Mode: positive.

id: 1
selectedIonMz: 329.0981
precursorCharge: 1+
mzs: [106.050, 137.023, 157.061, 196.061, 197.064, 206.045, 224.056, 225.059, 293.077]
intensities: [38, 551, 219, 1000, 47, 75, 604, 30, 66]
ann: [null, "C7H5O3+", "C6H9N2O3+", "C9H10NO4+", null, "C10H8NO4+", "C10H10NO5+", null, "C13H13N2O6+"]
Result: Ion C13H17N2O8+, likely [M+H]+ of C13H16N2O8; structure open. Estimated probability 1.00. It comes off at 45 s.
Ranked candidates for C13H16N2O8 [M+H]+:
O=C(NC(CO)C(=O)NC(CO)C(=O)O)c1cccc(O)c1O (in silico), p=0.09
NC(CO)C(=O)OCC(NC(=O)c1cccc(O)c1O)C(=O)O, p=0.03
something else, p=0.88

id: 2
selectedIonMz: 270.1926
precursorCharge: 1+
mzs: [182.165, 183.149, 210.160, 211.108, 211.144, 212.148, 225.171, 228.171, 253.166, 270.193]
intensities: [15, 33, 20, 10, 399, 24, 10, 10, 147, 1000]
ann: [null, "C10H19N2O+", "C11H20N3O+", null, "C11H19N2O2+", null, null, null, "C12H21N4O2+", "precursor"]
Result: Ion C12H24N5O2+, likely [M+H]+ of C12H23N5O2; structure open. Estimated probability 0.99. It comes off at 48 s.
Ranked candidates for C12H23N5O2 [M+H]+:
cyclo(L-Leu-Arg), CC(C)CC1NC(=O)C(CCCNC(=N)N)NC1=O, p=0.43
CCC(C)C1NC(=O)C(CCCNC(=N)N)NC1=O (in silico), p=0.04
something else, p=0.53

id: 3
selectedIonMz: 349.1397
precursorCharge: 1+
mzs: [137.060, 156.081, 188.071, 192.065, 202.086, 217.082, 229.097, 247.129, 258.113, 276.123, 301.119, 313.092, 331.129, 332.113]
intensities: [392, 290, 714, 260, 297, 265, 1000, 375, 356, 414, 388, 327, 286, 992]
ann: ["C8H9O2+", "C11H10N+", "C11H10NO2+", "C10H10NO3+", "C12H12NO2+", "C8H13N2O5+", "C13H13N2O2+", null, "C15H16NO3+", "C15H18NO4+", "C16H17N2O4+", null, "C17H19N2O5+", "C17H18NO6+"]
Result: Ion formula C17H21N2O6+; adduct and structure open. Estimated probability 1.00. It comes off at 58 s.

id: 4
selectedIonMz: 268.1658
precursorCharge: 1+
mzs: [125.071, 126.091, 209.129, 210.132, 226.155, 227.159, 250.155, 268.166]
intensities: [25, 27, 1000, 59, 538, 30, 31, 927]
ann: [null, null, "C11H17N2O2+", null, "C11H20N3O2+", null, null, "precursor"]
Result: Ion C13H22N3O3+, likely [M+H]+ of C13H21N3O3; structure open. Estimated probability 0.95. It comes off at 69 s.
Ranked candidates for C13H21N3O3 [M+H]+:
CC(=O)NCCCCC1NC(=O)C2CCCN2C1=O (in silico), p=0.21
something else, p=0.79

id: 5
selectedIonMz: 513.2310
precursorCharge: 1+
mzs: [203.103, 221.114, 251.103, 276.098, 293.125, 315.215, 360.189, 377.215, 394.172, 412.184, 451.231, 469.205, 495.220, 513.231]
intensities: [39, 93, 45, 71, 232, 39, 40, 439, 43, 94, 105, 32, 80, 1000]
ann: ["C8H15N2O4+", null, null, "C13H14N3O4+", null, "C13H27N6O3+", "C14H26N5O6+", "C14H29N6O6+", "C17H24N5O6+", "C17H26N5O7+", "C20H31N6O6+", "C19H29N6O8+", "C21H31N6O8+", "precursor"]
Result: Ion C21H33N6O9+, likely [M+H]+ of C21H32N6O9; structure open. Likely class: Carboxylic acids and derivatives. Estimated probability 0.99. It comes off at 74 s.
Ranked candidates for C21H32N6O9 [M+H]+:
CC(O)C(NC(=O)C(NC(=O)C(CCCNC(=N)N)NC(=O)c1cccc(O)c1O)C(C)O)C(=O)O (in silico), p=0.10
something else, p=0.90

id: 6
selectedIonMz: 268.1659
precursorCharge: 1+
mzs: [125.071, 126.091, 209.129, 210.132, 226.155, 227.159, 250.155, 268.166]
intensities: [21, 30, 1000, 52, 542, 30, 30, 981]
ann: [null, null, "C11H17N2O2+", null, "C11H20N3O2+", null, null, "precursor"]
Result: Ion C13H22N3O3+, likely [M+H]+ of C13H21N3O3; structure open. Likely class: Carboxylic acids and derivatives. Estimated probability 0.95. It comes off at 74 s.
Ranked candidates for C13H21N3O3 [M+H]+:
CC(=O)NCCCCC1NC(=O)C2CCCN2C1=O (in silico), p=0.21
something else, p=0.79

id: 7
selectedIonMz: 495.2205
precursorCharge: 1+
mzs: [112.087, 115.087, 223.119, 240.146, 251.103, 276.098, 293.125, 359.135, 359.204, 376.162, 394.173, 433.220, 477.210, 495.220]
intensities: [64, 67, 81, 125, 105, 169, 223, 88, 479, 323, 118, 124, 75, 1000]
ann: ["C5H10N3+", "C5H11N2O+", "C10H15N4O2+", "C10H18N5O2+", null, "C13H14N3O4+", null, "C17H19N4O5+", "C14H27N6O5+", "C17H22N5O5+", "C17H24N5O6+", "C20H29N6O5+", "C21H29N6O7+", "precursor"]
Result: Ion C21H31N6O8+, likely [M+H]+ of C21H30N6O8; structure open. Likely class: Carboxylic acids and derivatives. Estimated probability 1.00. It comes off at 74 s.

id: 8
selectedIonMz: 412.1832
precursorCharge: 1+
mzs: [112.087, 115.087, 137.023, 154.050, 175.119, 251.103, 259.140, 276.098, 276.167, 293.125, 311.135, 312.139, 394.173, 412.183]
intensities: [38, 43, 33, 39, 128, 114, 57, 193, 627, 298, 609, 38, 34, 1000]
ann: ["C5H10N3+", "C5H11N2O+", "C7H5O3+", "C7H8NO3+", "C6H15N4O2+", "C12H15N2O4+", "C10H19N4O4+", "C13H14N3O4+", "C10H22N5O4+", "C13H17N4O4+", "C13H19N4O5+", null, "C17H24N5O6+", "precursor"]
Result: Ion C17H26N5O7+, likely [M+H]+ of C17H25N5O7; structure open. Estimated probability 1.00. It comes off at 75 s.
Ranked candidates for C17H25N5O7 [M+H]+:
Benarthin, CC(O)C(NC(=O)C(CCCNC(=N)N)NC(=O)c1cccc(O)c1O)C(=O)O, p=0.47
something else, p=0.53

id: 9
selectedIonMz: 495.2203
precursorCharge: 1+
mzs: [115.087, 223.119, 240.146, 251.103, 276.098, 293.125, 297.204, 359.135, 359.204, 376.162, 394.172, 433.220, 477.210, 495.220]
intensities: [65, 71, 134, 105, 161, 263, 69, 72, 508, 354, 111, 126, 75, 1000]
ann: ["C5H11N2O+", "C10H15N4O2+", null, null, "C13H14N3O4+", null, null, "C17H19N4O5+", "C14H27N6O5+", "C17H22N5O5+", "C17H24N5O6+", "C20H29N6O5+", "C21H29N6O7+", "precursor"]
Result: Ion C21H31N6O8+, likely [M+H]+ of C21H30N6O8; structure open. Likely class: Carboxylic acids and derivatives. Estimated probability 1.00. It comes off at 80 s.

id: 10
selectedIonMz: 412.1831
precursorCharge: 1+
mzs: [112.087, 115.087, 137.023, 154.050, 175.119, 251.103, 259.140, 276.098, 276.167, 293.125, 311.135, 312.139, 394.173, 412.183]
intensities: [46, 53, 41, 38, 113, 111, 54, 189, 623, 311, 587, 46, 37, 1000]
ann: ["C5H10N3+", "C5H11N2O+", "C7H5O3+", "C7H8NO3+", "C6H15N4O2+", "C12H15N2O4+", "C10H19N4O4+", "C13H14N3O4+", "C10H22N5O4+", "C13H17N4O4+", "C13H19N4O5+", null, "C17H24N5O6+", "precursor"]
Result: Ion C17H26N5O7+, likely [M+H]+ of C17H25N5O7; structure open. Likely class: Carboxylic acids and derivatives. Estimated probability 1.00. It comes off at 80 s.
Ranked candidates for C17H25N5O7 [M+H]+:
Benarthin, CC(O)C(NC(=O)C(CCCNC(=N)N)NC(=O)c1cccc(O)c1O)C(=O)O, p=0.47
something else, p=0.53

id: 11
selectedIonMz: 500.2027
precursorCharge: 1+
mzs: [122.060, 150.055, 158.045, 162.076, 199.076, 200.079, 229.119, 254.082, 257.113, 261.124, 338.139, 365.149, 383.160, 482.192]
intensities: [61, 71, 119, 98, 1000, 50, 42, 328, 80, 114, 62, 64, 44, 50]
ann: ["C7H8NO+", "C8H8NO2+", "C6H8NO4+", "C6H12NO4+", "C13H11O2+", null, "C10H17N2O4+", "C15H12NO3+", "C11H17N2O5+", "C14H17N2O3+", "C20H20NO4+", "C21H21N2O4+", "C21H23N2O5+", "C25H28N3O7+"]
Result: Ion C25H30N3O8+, likely [M+H]+ of C25H29N3O8; structure open. Estimated probability 0.97. It comes off at 84 s.

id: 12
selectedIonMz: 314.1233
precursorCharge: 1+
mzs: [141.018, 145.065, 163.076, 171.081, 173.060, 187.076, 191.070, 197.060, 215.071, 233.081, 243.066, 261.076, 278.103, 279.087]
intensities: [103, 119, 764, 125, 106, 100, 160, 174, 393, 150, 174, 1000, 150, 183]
ann: ["C6H5O4+", "C10H9O+", "C10H11O2+", "C12H11O+", "C11H9O2+", "C12H11O2+", "C11H11O3+", "C13H9O2+", "C13H11O3+", "C13H13O4+", "C14H11O4+", "C14H13O5+", "C14H16NO5+", "C14H15O6+"]
Result: Ion formula C14H20NO7+; adduct and structure open. Estimated probability 0.99. It comes off at 86 s.

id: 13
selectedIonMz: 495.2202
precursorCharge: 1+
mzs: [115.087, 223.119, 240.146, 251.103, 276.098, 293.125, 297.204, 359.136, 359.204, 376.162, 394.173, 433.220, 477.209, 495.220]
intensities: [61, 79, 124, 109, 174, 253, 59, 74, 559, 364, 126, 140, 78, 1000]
ann: ["C5H11N2O+", "C10H15N4O2+", "C10H18N5O2+", "C12H15N2O4+", "C13H14N3O4+", null, null, "C17H19N4O5+", "C14H27N6O5+", "C17H22N5O5+", "C17H24N5O6+", "C20H29N6O5+", "C21H29N6O7+", "precursor"]
Result: Ion C21H31N6O8+, likely [M+H]+ of C21H30N6O8; structure open. Likely class: Carboxylic acids and derivatives. Estimated probability 1.00. It comes off at 90 s.

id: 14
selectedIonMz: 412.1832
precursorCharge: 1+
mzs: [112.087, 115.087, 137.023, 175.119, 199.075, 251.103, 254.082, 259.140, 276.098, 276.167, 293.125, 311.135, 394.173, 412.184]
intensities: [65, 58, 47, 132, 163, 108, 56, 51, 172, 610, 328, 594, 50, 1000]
ann: ["C5H10N3+", "C5H11N2O+", "C7H5O3+", "C6H15N4O2+", "C13H11O2+", "C12H15N2O4+", "C15H12NO3+", "C10H19N4O4+", "C13H14N3O4+", "C10H22N5O4+", "C13H17N4O4+", "C13H19N4O5+", "C17H24N5O6+", "precursor"]
Result: Ion C17H26N5O7+, likely [M+H]+ of C17H25N5O7; structure open. Estimated probability 0.98. It comes off at 91 s.
Ranked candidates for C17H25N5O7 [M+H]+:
Benarthin, CC(O)C(NC(=O)C(CCCNC(=N)N)NC(=O)c1cccc(O)c1O)C(=O)O, p=0.47
something else, p=0.53

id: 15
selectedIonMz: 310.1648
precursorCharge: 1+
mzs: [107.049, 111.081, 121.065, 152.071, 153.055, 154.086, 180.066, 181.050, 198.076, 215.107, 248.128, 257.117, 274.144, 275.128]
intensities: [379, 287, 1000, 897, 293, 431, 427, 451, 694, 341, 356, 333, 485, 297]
ann: ["C7H7O+", "C7H11O+", "C8H9O+", "C8H10NO2+", "C8H9O3+", "C8H12NO2+", "C9H10NO3+", "C9H9O4+", "C9H12NO4+", "C14H15O2+", "C14H18NO3+", "C16H17O3+", "C16H20NO3+", "C16H19O4+"]
Result: Ion formula C16H24NO5+; adduct and structure open. Estimated probability 1.00. It comes off at 93 s.

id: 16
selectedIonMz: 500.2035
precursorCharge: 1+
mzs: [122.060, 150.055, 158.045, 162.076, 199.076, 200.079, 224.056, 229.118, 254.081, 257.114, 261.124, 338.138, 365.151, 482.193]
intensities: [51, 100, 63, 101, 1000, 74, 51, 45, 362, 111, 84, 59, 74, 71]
ann: ["C7H8NO+", "C8H8NO2+", "C6H8NO4+", "C6H12NO4+", "C13H11O2+", null, "C10H10NO5+", "C10H17N2O4+", "C15H12NO3+", "C11H17N2O5+", "C14H17N2O3+", "C20H20NO4+", "C21H21N2O4+", "C25H28N3O7+"]
Result: Ion C25H30N3O8+, likely [M+H]+ of C25H29N3O8; structure open. Estimated probability 0.96. It comes off at 97 s.

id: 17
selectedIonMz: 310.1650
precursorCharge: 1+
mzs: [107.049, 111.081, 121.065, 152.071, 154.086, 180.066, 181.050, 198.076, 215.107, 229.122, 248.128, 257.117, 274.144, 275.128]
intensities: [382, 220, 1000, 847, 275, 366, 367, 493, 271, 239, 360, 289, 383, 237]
ann: ["C7H7O+", "C7H11O+", "C8H9O+", "C8H10NO2+", "C8H12NO2+", "C9H10NO3+", "C9H9O4+", "C9H12NO4+", "C14H15O2+", "C15H17O2+", "C14H18NO3+", "C16H17O3+", "C16H20NO3+", "C16H19O4+"]
Result: Ion formula C16H24NO5+; adduct and structure open. Estimated probability 1.00. It comes off at 98 s.

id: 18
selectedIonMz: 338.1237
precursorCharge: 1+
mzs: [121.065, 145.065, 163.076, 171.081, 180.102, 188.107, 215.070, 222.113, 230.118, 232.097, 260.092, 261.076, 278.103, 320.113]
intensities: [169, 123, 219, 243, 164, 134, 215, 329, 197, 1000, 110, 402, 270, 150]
ann: ["C8H9O+", "C10H9O+", "C10H11O2+", "C12H11O+", "C10H14NO2+", "C12H14NO+", "C13H11O3+", "C12H16NO3+", "C14H16NO2+", "C13H14NO3+", "C14H14NO4+", "C14H13O5+", "C14H16NO5+", "C16H18NO6+"]
Result: Ion C16H20NO7+, likely [M+H]+ of C16H19NO7; structure open. Estimated probability 0.86. It comes off at 100 s.

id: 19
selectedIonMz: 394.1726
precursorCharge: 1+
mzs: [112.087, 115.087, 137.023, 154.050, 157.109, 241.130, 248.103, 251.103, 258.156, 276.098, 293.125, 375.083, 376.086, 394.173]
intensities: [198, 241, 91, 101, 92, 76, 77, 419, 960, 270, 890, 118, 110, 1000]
ann: ["C5H10N3+", "C5H11N2O+", "C7H5O3+", "C7H8NO3+", "C6H13N4O+", "C10H17N4O3+", "C12H14N3O3+", "C12H15N2O4+", "C10H20N5O3+", "C13H14N3O4+", "C13H17N4O4+", null, null, "precursor"]
Result: Ion C17H24N5O6+, likely [M+H]+ of C17H23N5O6; structure open. Estimated probability 0.96. It comes off at 100 s.

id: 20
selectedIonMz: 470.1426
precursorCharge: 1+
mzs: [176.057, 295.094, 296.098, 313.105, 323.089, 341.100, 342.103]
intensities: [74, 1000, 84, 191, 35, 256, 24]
ann: ["C7H6N5O+", null, null, null, null, "C15H13N6O4+", null]
Result: Ion C20H20N7O7+, likely [M+H]+ of C20H19N7O7; structure open. Estimated probability 0.97. It comes off at 100 s.
Ranked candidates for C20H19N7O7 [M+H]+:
N=c1nc(O)c2nc(CN(C=O)c3ccc(C(=O)NC(CCC(=O)O)C(=O)O)cc3)cnc2[nH]1, p=0.45
something else, p=0.55

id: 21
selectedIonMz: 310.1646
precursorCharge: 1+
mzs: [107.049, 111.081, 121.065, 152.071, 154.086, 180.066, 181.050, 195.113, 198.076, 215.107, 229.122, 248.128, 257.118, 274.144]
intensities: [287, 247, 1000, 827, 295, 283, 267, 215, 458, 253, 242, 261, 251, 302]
ann: ["C7H7O+", "C7H11O+", "C8H9O+", "C8H10NO2+", "C8H12NO2+", "C9H10NO3+", "C9H9O4+", null, "C9H12NO4+", "C14H15O2+", "C15H17O2+", "C14H18NO3+", "C16H17O3+", "C16H20NO3+"]
Result: Ion formula C16H24NO5+; adduct and structure open. Estimated probability 1.00. It comes off at 103 s.

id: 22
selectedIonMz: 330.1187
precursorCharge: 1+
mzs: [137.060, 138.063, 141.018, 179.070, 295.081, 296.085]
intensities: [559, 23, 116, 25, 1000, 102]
ann: ["C8H9O2+", null, "C6H5O4+", null, "C14H15O7+", null]
Result: Ion formula C14H20NO8+; adduct and structure open. Estimated probability 0.99. It comes off at 108 s.

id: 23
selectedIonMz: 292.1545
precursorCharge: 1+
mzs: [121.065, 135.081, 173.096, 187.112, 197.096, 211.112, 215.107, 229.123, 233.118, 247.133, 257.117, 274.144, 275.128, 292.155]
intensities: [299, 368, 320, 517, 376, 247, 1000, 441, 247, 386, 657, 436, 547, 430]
ann: ["C8H9O+", "C9H11O+", "C12H13O+", "C13H15O+", "C14H13O+", "C15H15O+", "C14H15O2+", "C15H17O2+", "C14H17O3+", "C15H19O3+", "C16H17O3+", "C16H20NO3+", "C16H19O4+", "precursor"]
Result: Ion formula C16H22NO4+; adduct and structure open. Estimated probability 1.00. It comes off at 114 s.

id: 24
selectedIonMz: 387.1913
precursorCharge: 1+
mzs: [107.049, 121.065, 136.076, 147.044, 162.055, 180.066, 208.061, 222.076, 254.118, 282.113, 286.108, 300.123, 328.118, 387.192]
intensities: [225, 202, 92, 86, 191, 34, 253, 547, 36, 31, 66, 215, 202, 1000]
ann: ["C7H7O+", "C8H9O+", "C8H10NO+", "C9H7O2+", "C9H8NO2+", "C9H10NO3+", "C10H10NO4+", "C11H12NO4+", "C16H16NO2+", "C17H16NO3+", "C16H16NO4+", "C17H18NO4+", "C18H18NO5+", "precursor"]
Result: Ion C21H27N2O5+, likely [M]+ of C21H27N2O5; structure open. Likely class: Carboxylic acids and derivatives. Estimated probability 0.95. It comes off at 117 s.
Ranked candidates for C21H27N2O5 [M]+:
C[N+](C)(C)C(Cc1ccc(O)cc1)C(=O)NC(Cc1ccc(O)cc1)C(=O)O (in silico), p=0.22
something else, p=0.78

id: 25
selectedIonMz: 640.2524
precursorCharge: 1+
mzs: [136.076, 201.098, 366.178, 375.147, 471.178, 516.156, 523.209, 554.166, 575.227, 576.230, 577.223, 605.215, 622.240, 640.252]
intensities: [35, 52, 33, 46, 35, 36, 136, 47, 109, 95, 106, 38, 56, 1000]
ann: ["C8H10NO+", "C7H13N4O3+", null, null, null, "C28H23FN3O6+", null, "C26H25FN5O8+", null, "C29H32N6O7+•", "C29H30FN6O6+", "C30H30FN6O7+", "C30H33FN7O7+", "precursor"]
Result: Best formula C30H34FN7O8 as [M+H]+; not identified further. It comes off at 118 s.

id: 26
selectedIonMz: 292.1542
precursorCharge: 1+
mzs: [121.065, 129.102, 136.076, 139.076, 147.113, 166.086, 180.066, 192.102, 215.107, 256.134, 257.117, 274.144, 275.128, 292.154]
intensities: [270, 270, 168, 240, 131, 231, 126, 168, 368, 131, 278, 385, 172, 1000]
ann: ["C8H9O+", null, "C8H10NO+", "C8H11O2+", null, "C9H12NO2+", "C9H10NO3+", "C11H14NO2+", "C14H15O2+", "C16H18NO2+", "C16H17O3+", "C16H20NO3+", "C16H19O4+", "precursor"]
Result: Ion formula C16H22NO4+; adduct and structure open. Estimated probability 0.99. It comes off at 120 s.

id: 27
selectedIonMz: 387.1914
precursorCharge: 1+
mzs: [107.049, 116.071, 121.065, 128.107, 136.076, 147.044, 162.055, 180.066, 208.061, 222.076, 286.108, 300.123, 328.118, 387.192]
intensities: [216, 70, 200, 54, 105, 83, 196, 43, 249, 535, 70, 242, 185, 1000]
ann: ["C7H7O+", "C5H10NO2+", "C8H9O+", "C7H14NO+", "C8H10NO+", "C9H7O2+", "C9H8NO2+", "C9H10NO3+", "C10H10NO4+", "C11H12NO4+", "C16H16NO4+", "C17H18NO4+", "C18H18NO5+", "precursor"]
Result: Ion C21H27N2O5+, likely [M]+ of C21H27N2O5; structure open. Estimated probability 0.93. It comes off at 122 s.
Ranked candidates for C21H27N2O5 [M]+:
C[N+](C)(C)C(Cc1ccc(O)cc1)C(=O)NC(Cc1ccc(O)cc1)C(=O)O (in silico), p=0.22
something else, p=0.78

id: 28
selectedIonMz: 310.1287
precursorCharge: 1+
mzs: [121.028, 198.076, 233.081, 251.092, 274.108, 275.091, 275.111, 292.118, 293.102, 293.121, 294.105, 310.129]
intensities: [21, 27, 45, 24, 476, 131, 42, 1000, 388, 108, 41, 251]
ann: [null, null, "C13H13O4+", null, "C15H16NO4+", "C15H15O5+", null, "C15H18NO5+", "C15H17O6+", null, null, "precursor"]
Result: Ion formula C15H20NO6+; adduct and structure open. Estimated probability 1.00. It comes off at 124 s.

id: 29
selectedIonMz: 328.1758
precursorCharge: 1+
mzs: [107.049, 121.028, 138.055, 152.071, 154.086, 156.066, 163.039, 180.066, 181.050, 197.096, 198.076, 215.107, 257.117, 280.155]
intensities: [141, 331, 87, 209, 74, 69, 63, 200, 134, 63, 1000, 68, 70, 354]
ann: ["C7H7O+", "C7H5O2+", "C7H8NO2+", "C8H10NO2+", "C8H12NO2+", "C7H10NO3+", "C9H7O3+", "C9H10NO3+", "C9H9O4+", "C14H13O+", "C9H12NO4+", "C14H15O2+", "C16H17O3+", "C15H22NO4+"]
Result: Best ion formula, uncertain: C16H26NO6+. Estimated probability 0.51. It comes off at 127 s.

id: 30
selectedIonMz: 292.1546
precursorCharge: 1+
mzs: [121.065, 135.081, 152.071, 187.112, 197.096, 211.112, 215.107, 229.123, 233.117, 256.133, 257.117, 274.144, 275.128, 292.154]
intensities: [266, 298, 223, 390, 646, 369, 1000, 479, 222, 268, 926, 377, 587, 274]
ann: ["C8H9O+", "C9H11O+", "C8H10NO2+", "C13H15O+", "C14H13O+", "C15H15O+", "C14H15O2+", "C15H17O2+", "C14H17O3+", "C16H18NO2+", "C16H17O3+", "C16H20NO3+", "C16H19O4+", "precursor"]
Result: Ion formula C16H22NO4+; adduct and structure open. Estimated probability 1.00. It comes off at 127 s.

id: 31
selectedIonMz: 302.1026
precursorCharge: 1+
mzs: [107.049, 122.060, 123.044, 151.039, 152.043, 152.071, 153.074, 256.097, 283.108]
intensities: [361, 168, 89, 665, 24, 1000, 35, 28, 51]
ann: ["C7H7O+", "C7H8NO+", "C7H7O2+", "C8H7O3+", null, "C8H10NO2+", null, null, null]
Result: Ion C16H16NO5+, likely [M+H]+ of C16H15NO5; structure open. Likely class: Carboxylic acids and derivatives. Estimated probability 0.99. It comes off at 141 s.
Ranked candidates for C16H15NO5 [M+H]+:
O=C(Cc1ccc(O)cc1)NC(C(=O)O)c1ccc(O)cc1 (in silico), p=0.19
something else, p=0.81

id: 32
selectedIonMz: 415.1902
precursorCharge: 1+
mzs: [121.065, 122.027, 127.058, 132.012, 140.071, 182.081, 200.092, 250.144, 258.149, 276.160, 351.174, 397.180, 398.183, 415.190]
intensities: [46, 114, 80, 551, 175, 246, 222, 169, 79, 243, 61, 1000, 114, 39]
ann: ["C8H9O+", "C3H8NO2S+", "C7H11S+", "C4H6NO2S+", "C7H10NO2+", "C9H12NO3+", "C9H14NO4+", "C14H20NO3+", "C16H20NO2+", "C16H22NO3+", "C18H27N2O3S+", "C19H29N2O5S+", null, "precursor"]
Result: Ion C19H31N2O6S+, likely [M+H]+ of C19H30N2O6S; structure open. Estimated probability 0.99. It comes off at 143 s.

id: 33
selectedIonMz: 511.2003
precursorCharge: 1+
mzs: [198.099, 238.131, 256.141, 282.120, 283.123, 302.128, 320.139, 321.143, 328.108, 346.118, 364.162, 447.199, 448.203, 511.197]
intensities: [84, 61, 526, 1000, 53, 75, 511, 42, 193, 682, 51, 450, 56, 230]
ann: [null, null, "C10H18N5O3+", "C9H14N8O3+•", null, "C19H16N3O+", null, null, null, "C20H16N3O3+", null, null, null, "precursor"]
Result: Formula C24H24F2N8O3 ([M+H]+), rings plus double bonds: 16. No structure assigned. It comes off at 145 s.

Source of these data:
Sample origin: Streptomyces sp.
MS platform: Q Exactive
Study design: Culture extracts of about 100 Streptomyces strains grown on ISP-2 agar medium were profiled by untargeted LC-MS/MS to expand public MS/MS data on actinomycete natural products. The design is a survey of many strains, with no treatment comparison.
Time: 14 days
Medium: ISP-2 agar
Material: culture extract
Extract: methanol
Method: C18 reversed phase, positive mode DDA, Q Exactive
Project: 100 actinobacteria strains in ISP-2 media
